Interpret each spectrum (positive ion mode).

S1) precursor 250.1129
strong (>30%): 182.050 [C6H8N5S+] 134.046 [C5H4N5+]
medium (5-30%): 165.023 [C6H5N4S+] 183.051 167.025 107.035 [C4H3N4+] 184.044 194.051 205.074 135.048 150.000
weak (<5%): 152.056 250.110 [precursor]
Call: Ion C11H16N5S+, likely [M+H]+ of C11H15N5S; structure open. Observed at 4.5 min.
Ranked candidates for C11H15N5S [M+H]+: N-(3-methylbut-2-enyl)-2-methylsulfanyl-7H-purin-6-amine, CSc1nc(NCC=C(C)C)c2[nH]cnc2n1 (34%); other (66%)

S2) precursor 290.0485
strong (>30%): 244.043 [C13H10NO2S+] 216.012 [C11H6NO2S+] 210.054 [C13H8NO2+]
medium (5-30%): 227.017 [C13H7O2S+] 245.048 199.022 217.019 [C11H7NO2S+•] 160.041 211.064 [C13H9NO2+•] 290.049 [precursor] 132.046 133.026 246.040 182.062 159.045 212.067 171.028
weak (<5%): 161.042 229.021 186.056 [C11H8NO2+] 228.023 198.054 [C12H8NO2+]
Call: Ion C14H12NO4S+, likely [M+H]+ of C14H11NO4S; structure open. Class: Naphthalenes. Observed at 4.6 min.
Ranked candidates for C14H11NO4S [M+H]+: O=C1C2=C(SCCC(C(=O)O)N2)C(=O)c2ccccc21 (in silico) (20%); other (80%)

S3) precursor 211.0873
strong (>30%): 169.076 [C11H9N2+] 193.077 [C13H9N2+] 211.087 [precursor]
medium (5-30%): 167.061 [C11H7N2+] 194.080 170.079 140.049 168.066 192.068 [C13H8N2+•] 115.054 166.065 [C12H8N+] 185.072 142.066
weak (<5%): 183.055
Call: Formula C13H10N2O, ion [M+H]+. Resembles 1-acetyl beta carboline (CC(=O)c1nccc2c1[nH]c1ccccc12) but not peak for peak; possibly an isomer. Observed at 4.8 min.

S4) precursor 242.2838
strong (>30%): 142.159 [C9H20N+] 242.285 [precursor] 186.223 100.112 [C6H14N+]
medium (5-30%): 184.208 128.144 [C8H18N+] 130.158 171.966 196.092 174.032 192.962 228.972 149.020 157.174 172.950 201.959 103.054 211.080 215.960 141.087 130.076 161.096 128.983 135.113 107.045 228.120 101.943 122.063
Call: Composition C16H36N+; not identified further. Observed at 4.8 min.

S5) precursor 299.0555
strong (>30%): 299.056 [precursor] 282.051 [C16H10O5+•] 181.014 [C8H5O5+]
medium (5-30%): 283.055 297.076 271.061 [C15H11O5+] 145.028 [C9H5O2+] 107.014 253.048 [C15H9O4+] 243.066 [C14H11O4+] 151.004 169.064 [C12H9O+] 225.053 [C14H9O3+] 182.015 155.047 147.043 [C9H7O2+] 284.055 281.045 [C16H9O5+] 197.060 [C13H9O2+] 241.049 [C14H9O4+] 254.057 153.017 269.043 [C15H9O5+] 123.007 195.043 [C13H7O2+] 184.051 213.059 223.040
Call: Ion C16H11O6+, likely [M+H]+ of C16H10O6; structure open. Observed at 5.2 min.
Ranked candidates for C16H10O6 [M+H]+: Irisone B, O=c1c(-c2ccccc2O)coc2cc3c(c(O)c12)OCO3 (36%); other (64%)

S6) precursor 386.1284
strong (>30%): 229.109 [C12H13N4O+] 386.127 [precursor] 231.123 [C12H15N4O+]
medium (5-30%): 230.116 [C12H14N4O+•] 320.149 [C18H18N5O+] 215.094 156.012 [C6H6NO2S+] 232.123 293.071 [C12H13N4O3S+] 294.071 [C16H12N3OS+] 108.045 [C6H6NO+] 305.127 303.182 106.064 157.047 306.130 197.084 [C8H13N4S+] 217.107 [C11H13N4O+]
weak (<5%): 105.068 144.058 [C5H10N3S+] 153.076 273.104 [C15H17N2OS+] 201.871 84.964 96.054 215.937 145.077 [C9H9N2+]
Call: Ion C18H20N5O3S+, likely [M+H]+ of C18H19N5O3S; structure open. Observed at 5.4 min.

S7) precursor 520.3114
strong (>30%): 144.066 [C6H10NO3+] 126.055 [C6H8NO2+] 320.259 [C20H34NO2+]
medium (5-30%): 96.044 [C5H6NO+] 368.280 [C21H38NO4+] 242.245 321.259 386.289 [C21H40NO5+] 109.028 [C6H5O2+] 145.068 350.268 [C21H36NO3+] 369.279
weak (<5%): 97.028 [C5H5O2+] 127.040
Call: Ion C25H46NO10+, likely [M+H]+ of C25H45NO10; structure open. Observed at 5.9 min.

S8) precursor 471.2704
strong (>30%): 299.258 [C18H35O3+]
medium (5-30%): 300.261 155.011 173.021 [C3H10O6P+] 98.983 [H4O4P+]
Call: [M+H]+ of LPG 15:0, C21H43O9P. Observed at 6.2 min.

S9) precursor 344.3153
strong (>30%): 283.264 [C18H35O2+]
medium (5-30%): 106.088 284.267 88.074 88.093 96.090 106.038 276.836 208.079 161.035 257.005 245.869 272.185 97.115 122.046 299.188 84.961 98.976 145.081 167.988 311.131 137.094 281.136 132.835 314.859 92.063 107.087 253.936
Call: Composition C20H42NO3+; not identified further. Class: Fatty Acyls. Observed at 6.7 min.

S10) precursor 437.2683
strong (>30%): 205.086 [C12H13O3+] 233.190 [C16H25O+]
medium (5-30%): 206.089 234.195 175.149 177.091 [C11H13O2+] 437.267 [precursor]
weak (<5%): 215.181
Call: Composition C28H37O4+; not identified further. Observed at 7.0 min.

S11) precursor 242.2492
strong (>30%): 242.249 [precursor]
medium (5-30%): 102.091 [C5H12NO+] 116.105 88.075 [C4H10NO+]
weak (<5%): 158.154 [C9H20NO+] 186.184 [C11H24NO+] 95.086 [C7H11+] 172.168 205.197 100.074 144.140 130.123 [C7H16NO+] 111.081 [C7H11O+] 114.091 [C6H12NO+] 139.110 135.117 156.138 [C9H18NO+] 97.066 [C6H9O+] 149.132 131.125 109.098 156.175 [C10H22N+] 103.095 85.063 128.104 163.147 79.058 100.119
Call: Ion C15H32NO+, likely [M+H]+ of C15H31NO; structure open. Observed at 7.3 min.

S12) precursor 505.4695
strong (>30%): 264.230 [C15H31NNaO+]
medium (5-30%): 265.230 461.266 267.202 242.247 [C15H32NO+] 239.051 419.375 139.077 238.104 157.942 169.064 384.136 419.742 241.046 136.079 91.914 135.956 374.019 460.296
weak (<5%): 137.131 272.884 236.047 310.272 491.234 141.049 200.873 267.155 234.136
Call: Ion C30H62N2NaO2+, likely [2M+Na]+ of C15H31NO; structure open. Another ion of the same compound would help confirm this. Observed at 7.4 min.

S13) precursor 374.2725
strong (>30%): 133.032 [C5H9O2S+] 104.052 [C4H10NS+] 150.058 [C5H12NO2S+] 326.268 [C19H36NO3+]
medium (5-30%): 280.264 [C18H34NO+] 327.271 95.086 [C7H11+] 151.063 135.029 109.102 [C8H13+] 102.054 [C4H8NO2+] 105.058 134.037 250.253 [C17H32N+] 281.267 87.025 [C4H7S+] 106.049 [C3H8NO3+] 152.051 85.101 [C6H13+]
weak (<5%): 300.887 123.116 [C9H15+] 105.001 [C3H5O2S+] 183.159 331.221
Call: Ion C20H40NO3S+, likely [M+H]+ of C20H39NO3S; structure open. Observed at 7.6 min.

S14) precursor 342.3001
strong (>30%): 118.086 [C5H12NO2+]
medium (5-30%): 95.085 [C7H11+] 296.293 [C19H38NO+] 97.100 132.101 [C6H14NO2+] 107.047 92.099 85.065 [C5H9O+] 137.131 193.147 97.994 295.063 109.100 [C8H13+] 299.261 96.086 119.092 116.928 147.119 319.156 110.111 111.123 130.084 171.084 205.110 123.117 [C9H15+] 132.021 187.079 203.059
Call: Composition C20H40NO3+; not identified further. Class: Carboxylic acids and derivatives. Observed at 7.7 min.

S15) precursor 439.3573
strong (>30%): 203.179 [C15H23+] 191.179 [C14H23+] 189.164 [C14H21+] 201.162 107.085 [C8H11+] 149.133 [C11H17+] 121.100 135.116 [C10H15+] 147.117 [C11H15+] 163.148 [C12H19+] 133.099 205.196 [C15H25+] 175.147 [C13H19+] 161.136
medium (5-30%): 123.118 [C9H15+] 215.182 86.097 109.102 204.182 261.184 [C17H25O2+] 95.086 [C7H11+] 289.219 93.072 165.087 231.211 [C17H27+] 207.174 [C14H23O+] 105.070 [C8H9+] 180.112
Call: Level 4: C30H47O2+. Observed at 7.9 min.

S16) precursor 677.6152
strong (>30%): 350.302 [C20H41NNaO2+]
medium (5-30%): 351.304 351.252 352.257 100.079 350.378 [C24H48N+] 206.879 352.310
weak (<5%): 300.290 [C18H38NO2+] 270.790 341.929 267.116 279.216 365.263 585.738 234.173 334.362 226.985 332.692 162.996 490.301
Call: Composition C40H82N2NaO4+; not identified further. Another ion of the same compound would help confirm this. Observed at 8.2 min.

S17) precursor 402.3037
strong (>30%): 133.031 [C5H9O2S+] 150.058 [C5H12NO2S+] 104.053 [C4H10NS+] 354.298 [C21H40NO3+]
medium (5-30%): 308.297 102.052 95.085 [C7H11+] 151.064 135.027 [C8H7S+] 106.047 356.316 [C21H42NO3+] 355.303 105.057 105.039 341.161 354.048 98.120 152.054 [C8H10NS+] 253.271 81.070 [C6H9+] 147.120 [C8H19S+] 123.117 [C9H15+] 215.152 278.284 [C19H36N+] 309.188 192.181 287.033 109.100
Call: Ion C22H44NO3S+, likely [M+H]+ of C22H43NO3S; structure open. Class: Carboxylic acids and derivatives. Observed at 8.2 min.

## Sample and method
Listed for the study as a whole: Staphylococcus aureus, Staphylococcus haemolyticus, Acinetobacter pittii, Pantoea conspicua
Instrument: maXis
Preparation in this study: 50% MeOH extraction of bacterial isolates; C18 reversed-phase UHPLC, Bruker maXis Impact QTOF, positive mode LC-MS/MS, 5 uL injection.
Method: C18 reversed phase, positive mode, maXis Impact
Extract: 50% methanol
Material: bacterial isolate extract
Project: Metabolome vs Metagenome Project
Keywords: Bacteria, ISS
